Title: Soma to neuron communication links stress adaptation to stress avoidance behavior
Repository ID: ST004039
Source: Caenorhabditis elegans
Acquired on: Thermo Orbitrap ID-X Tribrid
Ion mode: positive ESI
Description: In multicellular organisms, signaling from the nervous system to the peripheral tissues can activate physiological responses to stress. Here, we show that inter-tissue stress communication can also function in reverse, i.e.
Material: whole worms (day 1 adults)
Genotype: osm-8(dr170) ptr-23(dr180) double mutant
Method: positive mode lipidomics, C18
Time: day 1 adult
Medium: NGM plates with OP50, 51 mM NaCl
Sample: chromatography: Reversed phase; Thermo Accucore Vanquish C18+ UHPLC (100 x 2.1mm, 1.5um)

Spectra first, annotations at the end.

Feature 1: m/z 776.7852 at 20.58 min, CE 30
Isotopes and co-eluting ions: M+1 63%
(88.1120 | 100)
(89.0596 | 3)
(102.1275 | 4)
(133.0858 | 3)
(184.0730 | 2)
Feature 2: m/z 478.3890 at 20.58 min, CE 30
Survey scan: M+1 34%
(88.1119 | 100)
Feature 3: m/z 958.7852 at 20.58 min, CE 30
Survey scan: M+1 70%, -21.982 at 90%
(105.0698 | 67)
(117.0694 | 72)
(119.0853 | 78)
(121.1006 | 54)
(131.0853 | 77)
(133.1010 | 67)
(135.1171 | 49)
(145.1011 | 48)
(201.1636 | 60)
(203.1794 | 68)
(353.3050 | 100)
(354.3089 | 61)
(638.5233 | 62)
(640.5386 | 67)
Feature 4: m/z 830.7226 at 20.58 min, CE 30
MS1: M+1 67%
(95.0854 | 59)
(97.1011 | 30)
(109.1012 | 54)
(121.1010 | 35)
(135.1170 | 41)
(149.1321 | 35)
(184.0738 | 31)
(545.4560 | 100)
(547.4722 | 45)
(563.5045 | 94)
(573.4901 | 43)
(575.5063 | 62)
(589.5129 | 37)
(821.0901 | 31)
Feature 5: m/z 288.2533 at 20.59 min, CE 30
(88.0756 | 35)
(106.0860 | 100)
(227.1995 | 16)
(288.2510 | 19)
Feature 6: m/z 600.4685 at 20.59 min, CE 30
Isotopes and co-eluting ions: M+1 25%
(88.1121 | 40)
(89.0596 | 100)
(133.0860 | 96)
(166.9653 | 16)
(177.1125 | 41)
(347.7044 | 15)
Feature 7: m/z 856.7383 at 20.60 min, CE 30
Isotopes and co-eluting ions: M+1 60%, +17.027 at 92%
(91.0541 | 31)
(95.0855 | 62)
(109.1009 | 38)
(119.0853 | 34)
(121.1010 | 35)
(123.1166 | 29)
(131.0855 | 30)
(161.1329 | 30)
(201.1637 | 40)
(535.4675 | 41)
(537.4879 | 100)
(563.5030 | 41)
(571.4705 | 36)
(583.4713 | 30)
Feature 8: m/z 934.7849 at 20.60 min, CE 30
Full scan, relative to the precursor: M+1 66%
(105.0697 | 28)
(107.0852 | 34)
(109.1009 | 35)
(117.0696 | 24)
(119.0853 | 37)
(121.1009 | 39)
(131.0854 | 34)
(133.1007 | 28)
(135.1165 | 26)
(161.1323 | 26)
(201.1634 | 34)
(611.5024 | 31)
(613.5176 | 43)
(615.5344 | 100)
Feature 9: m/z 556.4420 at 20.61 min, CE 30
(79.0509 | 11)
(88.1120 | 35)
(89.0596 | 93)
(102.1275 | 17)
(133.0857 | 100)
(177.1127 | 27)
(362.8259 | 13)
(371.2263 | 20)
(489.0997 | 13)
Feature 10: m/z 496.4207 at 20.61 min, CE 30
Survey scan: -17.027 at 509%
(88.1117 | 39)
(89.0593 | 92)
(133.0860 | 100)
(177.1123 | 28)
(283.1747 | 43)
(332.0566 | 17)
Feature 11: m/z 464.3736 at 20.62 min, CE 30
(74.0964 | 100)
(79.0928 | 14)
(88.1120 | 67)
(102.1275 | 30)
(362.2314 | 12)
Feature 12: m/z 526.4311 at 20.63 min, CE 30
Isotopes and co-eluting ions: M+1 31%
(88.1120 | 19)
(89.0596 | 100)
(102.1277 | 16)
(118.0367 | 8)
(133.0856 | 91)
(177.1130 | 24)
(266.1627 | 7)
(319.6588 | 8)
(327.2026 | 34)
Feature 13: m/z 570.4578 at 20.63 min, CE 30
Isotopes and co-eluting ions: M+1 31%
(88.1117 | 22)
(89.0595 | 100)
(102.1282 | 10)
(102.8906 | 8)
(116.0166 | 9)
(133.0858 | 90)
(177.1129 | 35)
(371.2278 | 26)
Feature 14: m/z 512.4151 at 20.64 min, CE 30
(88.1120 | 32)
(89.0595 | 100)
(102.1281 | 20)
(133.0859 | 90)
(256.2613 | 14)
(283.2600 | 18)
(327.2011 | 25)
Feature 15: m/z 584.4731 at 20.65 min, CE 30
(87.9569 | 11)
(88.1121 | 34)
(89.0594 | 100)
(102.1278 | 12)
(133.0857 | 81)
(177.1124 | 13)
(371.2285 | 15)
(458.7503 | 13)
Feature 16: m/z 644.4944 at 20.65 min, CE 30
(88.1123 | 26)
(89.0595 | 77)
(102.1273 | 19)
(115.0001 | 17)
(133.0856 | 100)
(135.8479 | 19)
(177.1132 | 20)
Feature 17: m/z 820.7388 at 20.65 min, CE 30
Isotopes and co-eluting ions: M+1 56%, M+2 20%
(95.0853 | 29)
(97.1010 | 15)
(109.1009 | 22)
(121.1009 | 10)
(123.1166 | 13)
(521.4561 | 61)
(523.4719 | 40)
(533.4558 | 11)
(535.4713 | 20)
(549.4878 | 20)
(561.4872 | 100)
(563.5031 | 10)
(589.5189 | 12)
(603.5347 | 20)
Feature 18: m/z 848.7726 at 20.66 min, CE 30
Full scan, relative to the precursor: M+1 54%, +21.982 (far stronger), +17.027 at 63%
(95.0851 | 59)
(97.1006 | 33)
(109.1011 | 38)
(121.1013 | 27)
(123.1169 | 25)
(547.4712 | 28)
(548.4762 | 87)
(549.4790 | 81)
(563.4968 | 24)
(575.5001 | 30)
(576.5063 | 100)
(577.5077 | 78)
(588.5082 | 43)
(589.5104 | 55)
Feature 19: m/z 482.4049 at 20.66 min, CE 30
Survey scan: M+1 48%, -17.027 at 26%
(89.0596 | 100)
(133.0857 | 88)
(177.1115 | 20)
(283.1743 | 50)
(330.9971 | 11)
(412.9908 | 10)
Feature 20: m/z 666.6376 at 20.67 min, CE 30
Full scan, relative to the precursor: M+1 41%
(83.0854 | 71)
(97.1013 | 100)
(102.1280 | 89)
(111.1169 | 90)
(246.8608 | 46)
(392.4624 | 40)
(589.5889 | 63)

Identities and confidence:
1 (776.7852): Unknown.
2 (478.3890): Composition C29H52NO4+; not identified further.
Fragment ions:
88.1119 C5H14N+
3 (958.7852): Likely formula C62H100O6 ([M+NH4]+, ion C62H104NO6+). Likely class: Glycerolipids.
Fragment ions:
105.0698 C8H9+
117.0694 C9H9+
119.0853 C9H11+
121.1006 C9H13+
131.0853 C10H11+
133.1010 C10H13+
135.1171 C10H15+
145.1011 C11H13+
201.1636 C15H21+
203.1794 C15H23+
353.3050 C22H41O3+
4 (830.7226): Level 3: TG 49:4 | C52H92O6 | [M+NH4]+.
Fragment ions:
95.0854 C7H11+
97.1011 C7H13+
109.1012 C8H13+
121.1010 C9H13+
135.1170 C10H15+
149.1321 C11H17+
545.4560 C35H61O4+
547.4722 C35H63O4+
5 (288.2533): Lauryl diethanolamide, CCCCCCCCCCCC(=O)N(CCO)CCO or a close isomer (C16H33NO3, [M+H]+). Likely class: Fatty Acyls.
Fragment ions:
88.0756 C4H10NO+
106.0860 C4H12NO2+
227.1995 C14H27O2+
288.2510 C16H34NO3+ precursor
Ranked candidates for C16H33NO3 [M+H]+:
0.16 Lauryl diethanolamide, CCCCCCCCCCCC(=O)N(CCO)CCO
0.84 other
6 (600.4685): Composition C30H66NO10+; not identified further. Likely class: Organooxygen compounds.
Fragment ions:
89.0596 C4H9O2+
133.0860 C6H13O3+
177.1125 C8H17O4+
7 (856.7383): Lipid: TG 51:5 (C54H94O6, [M+NH4]+).
Fragment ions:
91.0541 C7H7+
95.0855 C7H11+
109.1009 C8H13+
119.0853 C9H11+
121.1010 C9H13+
123.1166 C9H15+
131.0855 C10H11+
161.1329 C12H17+
201.1637 C15H21+
537.4879 C34H65O4+
563.5030 C36H67O4+
571.4705 C37H63O4+
583.4713 C38H63O4+
8 (934.7849): triacylglycerol; TG 57:8; C60H100O6; [M+NH4]+.
Fragment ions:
105.0697 C8H9+
107.0852 C8H11+
109.1009 C8H13+
117.0696 C9H9+
119.0853 C9H11+
121.1009 C9H13+
131.0854 C10H11+
133.1007 C10H13+
135.1165 C10H15+
161.1323 C12H17+
201.1634 C15H21+
611.5024 C40H67O4+
613.5176 C40H69O4+
615.5344 C40H71O4+
9 (556.4420): Composition C28H62NO9+; not identified further.
Fragment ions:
89.0596 C4H9O2+
133.0857 C6H13O3+
177.1127 C8H17O4+
371.2263 C16H35O9+
10 (496.4207): Composition C26H58NO7+; not identified further.
Fragment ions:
283.1747 C12H27O7+
11 (464.3736): Composition C28H50NO4+; not identified further.
Fragment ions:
74.0964 C4H12N+
88.1120 C5H14N+
102.1275 C6H16N+
12 (526.4311): Likely formula C27H56O8 ([M+NH4]+, ion C27H60NO8+).
Ranked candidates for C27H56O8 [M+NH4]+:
0.19 CCCCCCCCCCCCCOCCOCCOCCOCCOCCOCCOCCO
0.10 CCCCCCCCCCCC(C)OCCOCCOCCOCCOCCOCCOCCO (in silico)
0.71 other
13 (570.4578): Composition C29H64NO9+; not identified further. Likely class: Organooxygen compounds.
Fragment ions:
89.0595 C4H9O2+
133.0858 C6H13O3+
371.2278 C16H35O9+
14 (512.4151): Composition C26H58NO8+; not identified further. Likely class: Organooxygen compounds.
Fragment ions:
89.0595 C4H9O2+
133.0859 C6H13O3+
327.2011 C14H31O8+
15 (584.4731): Composition C30H66NO9+; not identified further. Likely class: Organooxygen compounds.
Fragment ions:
89.0594 C4H9O2+
133.0857 C6H13O3+
177.1124 C8H17O4+
16 (644.4944): Composition C32H70NO11+; not identified further. Likely class: Organooxygen compounds.
Fragment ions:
89.0595 C4H9O2+
133.0856 C6H13O3+
17 (820.7388): Lipid: TG 48:2 (C51H94O6, [M+NH4]+).
Fragment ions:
95.0853 C7H11+
97.1010 C7H13+
109.1009 C8H13+
121.1009 C9H13+
123.1166 C9H15+
521.4561 C33H61O4+
523.4719 C33H63O4+
533.4558 C34H61O4+
535.4713 C34H63O4+
549.4878 C35H65O4+
561.4872 C36H65O4+
563.5031 C36H67O4+
589.5189 C38H69O4+
603.5347 C39H71O4+
18 (848.7726): triacylglycerol; TG 50:2; C53H98O6; [M+NH4]+.
Fragment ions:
95.0851 C7H11+
97.1006 C7H13+
109.1011 C8H13+
121.1013 C9H13+
123.1169 C9H15+
547.4712 C35H63O4+
19 (482.4049): Likely formula C25H52O7 ([M+NH4]+, ion C25H56NO7+). Likely class: Organooxygen compounds.
Fragment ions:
283.1743 C12H27O7+
Ranked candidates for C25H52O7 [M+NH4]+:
0.28 CCCCCCCCCCCCCOCCOCCOCCOCCOCCOCCO
0.06 CCCCCCCCCCCC(C)OCCOCCOCCOCCOCCOCCO (in silico)
0.66 other
20 (666.6376): Composition C42H84NO4+; not identified further.
Fragment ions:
83.0854 C6H11+
97.1013 C7H13+
111.1169 C8H15+
